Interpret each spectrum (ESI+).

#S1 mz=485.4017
485.3994	100	precursor
407.3678	27	C30H47+ (C2H6O3 lost)
189.1646	23
191.1794	20
467.3882	17	C32H51O2+ (H2O lost)
217.1957	15	C16H25+
221.1901	14	C15H25O+
203.1802	10
245.2264	10	C18H29+
249.1849	8	C16H25O2+
Which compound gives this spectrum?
C32H53O3+; most likely C32H52O3 as [M+H]+. No structure assigned. Class: Prenol lipids. RT 946 s.

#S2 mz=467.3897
407.3666	100	C30H47+ (C2H4O2 lost)
467.3884	96	precursor
191.1795	79
205.1956	51	C15H25+
217.1949	46	C16H25+
189.1642	44
203.1797	43
245.2266	36	C18H29+
408.3716	23
109.1010	22	C8H13+
What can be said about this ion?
Composition C32H51O2+; not identified further. Class: Prenol lipids. RT 948 s.

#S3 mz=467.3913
467.3895	100	precursor
407.3679	97	C30H47+ (C2H4O2 lost)
191.1801	74
189.1640	44
205.1954	43	C15H25+
217.1954	42	C16H25+
203.1796	34
245.2265	34	C18H29+
408.3709	22
215.1797	19	C16H23+
Annotation?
Composition C32H51O2+; not identified further. RT 949 s.

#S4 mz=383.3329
383.3296	100	precursor
191.1792	39
175.1482	24
365.3224	20	C27H41+ (H2O lost)
161.1331	16
119.0868	13
203.1814	10
189.1620	10
135.1182	9
193.1581	8	C13H21O+
Identity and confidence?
Composition C27H43O+; not identified further. RT 950 s.

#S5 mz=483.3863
423.3629	100	C30H47O+ (C2H4O2 lost)
483.3846	90	precursor
405.3522	49	C30H45+ (C2H6O3 lost)
424.3659	21
465.3735	21	C32H49O2+ (H2O lost)
191.1791	14
205.1949	12	C15H25+
217.1592	12	C15H21O+
406.3546	9
95.0861	5	C7H11+
What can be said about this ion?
C32H51O3+; most likely C32H50O3 as [M+H]+. No structure assigned. Class: Prenol lipids. RT 951 s.

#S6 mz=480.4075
463.3797	100	C29H51O4+ (NH3 lost)
167.0709	32	C9H11O3+
403.3578	25	C27H47O2+ (C2H7NO2 lost)
337.3458	21	C23H45O+
464.3829	18
445.3668	17	C29H49O3+ (H2O + NH3 lost)
125.0601	10	C7H9O2+
127.0392	9	C6H7O3+
319.3357	6	C23H43+
111.1165	6	C8H15+
Best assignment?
Composition C29H54NO4+; not identified further. RT 953 s.

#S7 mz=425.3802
425.3774	100	precursor
247.2058	46	C17H27O+
229.1958	37	C17H25+
259.2054	33	C18H27O+
407.3677	30	C30H47+ (H2O lost)
123.1169	27
109.1010	20	C8H13+
241.1945	18	C18H25+
215.1789	12	C16H23+
191.1786	12
What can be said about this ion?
Composition C30H49O+; not identified further. RT 953 s.

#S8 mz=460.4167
443.3890	100	C30H51O2+ (NH3 lost)
444.3915	23
425.3779	20	C30H49O+ (H2O + NH3 lost)
460.4162	13	precursor
341.3213	12	C25H41+
442.3777	12
205.1946	11	C15H25+
219.2108	8	C16H27+
207.1762	6
407.3679	5	C30H47+ (2 H2O + NH3 lost)
Identity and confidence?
C30H54NO2+; most likely C30H50O2 as [M+NH4]+. No structure assigned. RT 954 s.

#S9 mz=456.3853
439.3579	100	C30H47O2+ (NH3 lost)
456.3815	70	precursor
421.3480	51	C30H45O+ (H2O + NH3 lost)
440.3619	26
205.1955	17	C15H25+
109.1017	15	C8H13+
217.1935	15
203.1795	13
441.3731	13
191.1814	12
What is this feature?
C30H50NO2+; most likely C30H46O2 as [M+NH4]+. No structure assigned. RT 954 s.

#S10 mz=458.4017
441.3738	100	C30H49O2+ (NH3 lost)
205.1958	27	C15H25+
442.3764	24
423.3626	17	C30H47O+ (H2O + NH3 lost)
427.3584	15	C29H47O2+ (CH5N lost)
165.0910	11	C10H13O2+
203.1075	9	C13H15O2+
223.1685	9	C14H23O2+
109.1012	7	C8H13+
245.2254	7	C18H29+
Which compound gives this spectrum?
Composition C30H52NO2+; not identified further. RT 957 s.

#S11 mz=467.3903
467.3899	100	precursor
407.3690	69	C30H47+ (C2H4O2 lost)
205.1941	52	C15H25+
217.1960	40	C16H25+
371.2946	30	C25H39O2+ (C7H12 lost)
203.1792	29
109.1019	25	C8H13+
189.1634	25
177.1655	25
191.1806	24
What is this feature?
Composition C32H51O2+; not identified further. Class: Prenol lipids. RT 958 s.

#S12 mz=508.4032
491.3719	100	C30H51O5+ (NH3 lost)
473.3616	52	C30H49O4+ (H2O + NH3 lost)
455.3529	20	C30H47O3+ (2 H2O + NH3 lost)
441.3368	20	C29H45O3+ (CH9NO2 lost)
307.2990	18	C21H39O+
492.3746	16
343.2977	14	C24H39O+
474.3679	12
167.0710	12	C9H11O3+
213.0741	11
What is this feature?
C30H54NO5+; most likely C30H50O5 as [M+NH4]+. No structure assigned. RT 958 s.

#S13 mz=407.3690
407.3665	100	precursor
109.1015	54	C8H13+
217.1955	35	C16H25+
191.1790	29
203.1796	24
189.1636	14
161.1326	12
135.1172	10
147.1173	10	C11H15+
95.0853	10	C7H11+
Best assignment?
Composition C30H47+; not identified further. RT 960 s.
Possible structures for C30H50O2 [M+H-2H2O]+ (probability): Betulin, C=C(C)C1CCC2(CO)CCC3(C)C(CCC4C5(C)CCC(O)C(C)(C)C5CCC43C)C12: 13% | other: 87%

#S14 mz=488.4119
471.3839	100	C31H51O3+ (NH3 lost)
427.3578	77	C29H47O2+ (C2H7NO lost)
488.4109	69	precursor
439.3581	50	C30H47O2+ (CH7NO lost)
191.1800	38
231.2095	27	C17H27+
203.1788	22
411.3627	22	C29H47O+ (C2H7NO2 lost)
472.3843	19
453.3728	18	C31H49O2+ (H2O + NH3 lost)
Best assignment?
C31H54NO3+; most likely C31H50O3 as [M+NH4]+. No structure assigned. RT 960 s.

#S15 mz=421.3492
421.3470	100	precursor
191.1796	13
217.1592	10	C15H21O+
309.2597	5
229.1588	5	C16H21O+
217.1932	5
257.1924	4
231.1754	4	C16H23O+
189.1272	4	C13H17O+
205.1964	4
Identity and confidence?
Composition C30H45O+; not identified further. RT 962 s.

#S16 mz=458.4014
441.3732	100	C30H49O2+ (NH3 lost)
205.1954	34	C15H25+
442.3755	21
440.3611	13
423.3585	11
439.3582	11
217.1951	10	C16H25+
109.1013	10	C8H13+
95.0860	9	C7H11+
219.2112	9	C16H27+
What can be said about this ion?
Composition C30H52NO2+; not identified further. RT 963 s.

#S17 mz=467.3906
467.3886	100	precursor
407.3677	87	C30H47+ (C2H4O2 lost)
205.1951	68	C15H25+
217.1950	48	C16H25+
203.1791	42
189.1635	38
371.2954	36	C25H39O2+ (C7H12 lost)
109.1010	34	C8H13+
311.2747	31	C23H35+
191.1794	27
Which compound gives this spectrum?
Composition C32H51O2+; not identified further. Class: Prenol lipids. RT 964 s.

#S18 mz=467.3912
467.3888	100	precursor
407.3674	85	C30H47+ (C2H4O2 lost)
205.1960	67	C15H25+
217.1954	41	C16H25+
371.2952	35	C25H39O2+ (C7H12 lost)
203.1799	35
189.1639	28
311.2741	27	C23H35+
109.1016	27	C8H13+
191.1797	24
Which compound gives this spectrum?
Composition C32H51O2+; not identified further. Class: Prenol lipids. RT 965 s.

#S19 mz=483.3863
483.3851	100	precursor
423.3627	41	C30H47O+ (C2H4O2 lost)
441.3729	21	C30H49O2+ (C2H2O lost)
191.1793	14
405.3532	14	C30H45+ (C2H6O3 lost)
424.3668	9
465.3749	9	C32H49O2+ (H2O lost)
205.1958	5	C15H25+
251.2007	5	C16H27O2+
135.0815	4
Best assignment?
C32H51O3+; most likely C32H50O3 as [M+H]+. No structure assigned. RT 966 s.

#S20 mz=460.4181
443.3902	100	C30H51O2+ (NH3 lost)
205.1957	45	C15H25+
219.2110	26	C16H27+
444.3928	23
109.1017	11	C8H13+
191.1794	10
442.3775	9
95.0859	7	C7H11+
163.1488	6
123.1171	6
Which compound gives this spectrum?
C30H54NO2+; most likely C30H50O2 as [M+NH4]+. No structure assigned. RT 968 s.

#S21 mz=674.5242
313.2745	100	C19H37O3+
267.1595	77	C15H23O4+
505.3897	34
193.1226	29	C12H17O2+
401.2527	17	C21H37O7+
314.2774	12
674.5208	8	precursor
239.2374	7	C16H31O+
506.3927	7
268.1624	7
Which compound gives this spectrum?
C37H72NO9+; most likely C37H68O9 as [M+NH4]+. No structure assigned. RT 969 s.

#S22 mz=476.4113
205.1952	100	C15H25+
441.3735	52	C30H49O2+ (H2O + NH3 lost)
95.0861	26	C7H11+
219.2107	23	C16H27+
109.1024	20
123.1169	18
476.4096	16	precursor
163.1480	16
223.1700	15	C14H23O2+
149.1317	14
What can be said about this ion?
C30H54NO3+; most likely C30H50O3 as [M+NH4]+. No structure assigned. RT 970 s.

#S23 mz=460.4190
443.3905	100	C30H51O2+ (NH3 lost)
205.1956	39	C15H25+
219.2116	25	C16H27+
444.3925	18
191.1803	10
109.1014	9	C8H13+
95.0853	7	C7H11+
149.1324	7
163.1481	6
195.1386	6	C12H19O2+
Annotation?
C30H54NO2+; most likely C30H50O2 as [M+NH4]+. No structure assigned. RT 970 s.

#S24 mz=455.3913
423.3629	100	C30H47O+ (CH4O lost)
455.3889	69	precursor
217.1947	35	C16H25+
329.2848	32	C23H37O+
424.3652	24
205.1589	23	C14H21O+
203.1797	23
109.1015	20	C8H13+
439.3591	11	C30H47O2+ (CH4 lost)
163.1481	11
Best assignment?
Composition C31H51O2+; not identified further. Class: Prenol lipids. RT 971 s.

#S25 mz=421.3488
421.3471	100	precursor
217.1591	53	C15H21O+
191.1801	10
153.0566	8
217.1938	8	C16H25+
403.3379	6	C30H43+ (H2O lost)
201.1265	6	C14H17O+
218.1647	6
173.1312	5
203.1800	5
Which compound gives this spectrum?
Composition C30H45O+; not identified further. RT 973 s.

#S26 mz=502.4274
407.3679	100	C30H47+ (C2H9NO3 lost)
249.1850	54	C16H25O2+
187.1488	51	C14H19+
467.3898	40	C32H51O2+ (H2O + NH3 lost)
189.1646	28
215.1799	27	C16H23+
159.1174	24	C12H15+
221.1544	23	C14H21O2+
408.3711	21
205.1947	16	C15H25+
Annotation?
Tentative composition C32H56NO3+. RT 974 s.

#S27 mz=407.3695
407.3677	100	precursor
187.1485	33	C14H19+
189.1640	32
159.1169	22	C12H15+
219.2105	16	C16H27+
109.1014	15	C8H13+
215.1803	14	C16H23+
201.1643	10	C15H21+
145.1013	10	C11H13+
163.1484	10
What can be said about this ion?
Composition C30H47+; not identified further. RT 975 s.

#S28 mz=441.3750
441.3736	100	precursor
191.1799	20
423.3617	17	C30H47O+ (H2O lost)
205.1952	15	C15H25+
425.3461	12
109.1019	12	C8H13+
121.1024	10
217.1958	9	C16H25+
135.1169	9
203.1790	9
Which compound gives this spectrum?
Composition C30H49O2+; not identified further. RT 976 s.

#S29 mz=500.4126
423.3633	100	C30H47O+ (C2H7NO2 lost)
395.3675	37	C29H47+
500.4107	29	precursor
189.1645	27
483.3851	21	C32H51O3+ (NH3 lost)
424.3654	17
205.1958	11	C15H25+
191.1797	11
405.3524	9	C30H45+ (C2H9NO3 lost)
396.3706	8
Identity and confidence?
C32H54NO3+; most likely C32H50O3 as [M+NH4]+. No structure assigned. RT 977 s.

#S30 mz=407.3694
407.3669	100	precursor
159.1165	24	C12H15+
187.1480	24	C14H19+
189.1637	20
109.1014	19	C8H13+
203.1799	17
201.1628	13	C15H21+
217.1961	12	C16H25+
191.1793	11
145.1028	11
Identity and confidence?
Composition C30H47+; not identified further. RT 977 s.
Possible structures for C30H50O2 [M+H-2H2O]+ (probability): Betulin, C=C(C)C1CCC2(CO)CCC3(C)C(CCC4C5(C)CCC(O)C(C)(C)C5CCC43C)C12: 13% | other: 87%

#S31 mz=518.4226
441.3727	100	C30H49O2+ (C2H7NO2 lost)
423.3640	36	C30H47O+ (C2H9NO3 lost)
442.3752	24
205.1951	17	C15H25+
483.3790	12
109.1019	9	C8H13+
395.3699	8
167.1067	7	C10H15O2+
424.3626	7
177.1673	7
Identity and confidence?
C32H56NO4+; most likely C32H52O4 as [M+NH4]+. No structure assigned. RT 979 s.

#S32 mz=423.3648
423.3635	100	precursor
205.1956	30	C15H25+
175.1123	18	C12H15O+
217.1583	14	C15H21O+
203.1443	12	C14H19O+
405.3522	11	C30H45+ (H2O lost)
123.1170	8
217.1948	8	C16H25+
109.1017	7	C8H13+
135.0807	7	C9H11O+
Identity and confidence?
Composition C30H47O+; not identified further. RT 979 s.

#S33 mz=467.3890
407.3678	100	C30H47+ (C2H4O2 lost)
189.1635	85
467.3869	75	precursor
187.1489	58	C14H19+
219.2091	52
424.3648	43
249.1846	39	C16H25O2+
215.1788	36	C16H23+
159.1184	34
217.1945	29	C16H25+
What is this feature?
Composition C32H51O2+; not identified further. Class: Prenol lipids. RT 980 s.

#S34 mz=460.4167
207.1745	100	C14H23O+
443.3894	56	C30H51O2+ (NH3 lost)
425.3776	49	C30H49O+ (H2O + NH3 lost)
205.1950	23	C15H25+
189.1641	21
407.3682	18	C30H47+ (2 H2O + NH3 lost)
219.2103	14	C16H27+
426.3805	13
444.3919	10
208.1762	10
What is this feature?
Composition C30H54NO2+; not identified further. RT 983 s.

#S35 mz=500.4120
423.3622	100	C30H47O+ (C2H7NO2 lost)
500.4099	64	precursor
483.3824	48	C32H51O3+ (NH3 lost)
405.3524	43	C30H45+ (C2H9NO3 lost)
465.3737	25	C32H49O2+ (H2O + NH3 lost)
424.3647	20
422.3507	20
205.1940	14	C15H25+
191.1802	13
219.2108	11	C16H27+
What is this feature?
C32H54NO3+; most likely C32H50O3 as [M+NH4]+. No structure assigned. RT 985 s.

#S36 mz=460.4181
207.1753	100	C14H23O+
425.3791	47	C30H49O+ (H2O + NH3 lost)
189.1642	26
407.3684	18	C30H47+ (2 H2O + NH3 lost)
205.1957	14	C15H25+
426.3813	12
208.1778	11
443.3895	11	C30H51O2+ (NH3 lost)
219.2107	10	C16H27+
460.4155	7	precursor
Identity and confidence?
C30H54NO2+; most likely C30H50O2 as [M+NH4]+. No structure assigned. RT 986 s.

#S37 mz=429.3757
429.3750	100	precursor
165.0917	28	C10H13O2+
163.1119	7	C11H15O+
205.1222	3	C13H17O2+
219.1379	3	C14H19O2+
191.1066	2	C12H15O2+
177.0913	2	C11H13O2+
166.0943	2
233.1532	2	C15H21O2+
411.3619	2	C29H47O+ (H2O lost)
What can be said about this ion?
Composition C29H49O2+; not identified further. RT 988 s.

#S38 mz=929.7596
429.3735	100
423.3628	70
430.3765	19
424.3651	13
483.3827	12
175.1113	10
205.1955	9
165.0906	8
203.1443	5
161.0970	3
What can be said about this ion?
Not annotated. RT 990 s.

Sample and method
Source given for the study: eudicotyledons
Acquired on: Maxis II q-TOF
Preparation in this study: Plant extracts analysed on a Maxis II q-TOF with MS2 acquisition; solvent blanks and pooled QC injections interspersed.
Study: Various plant parts
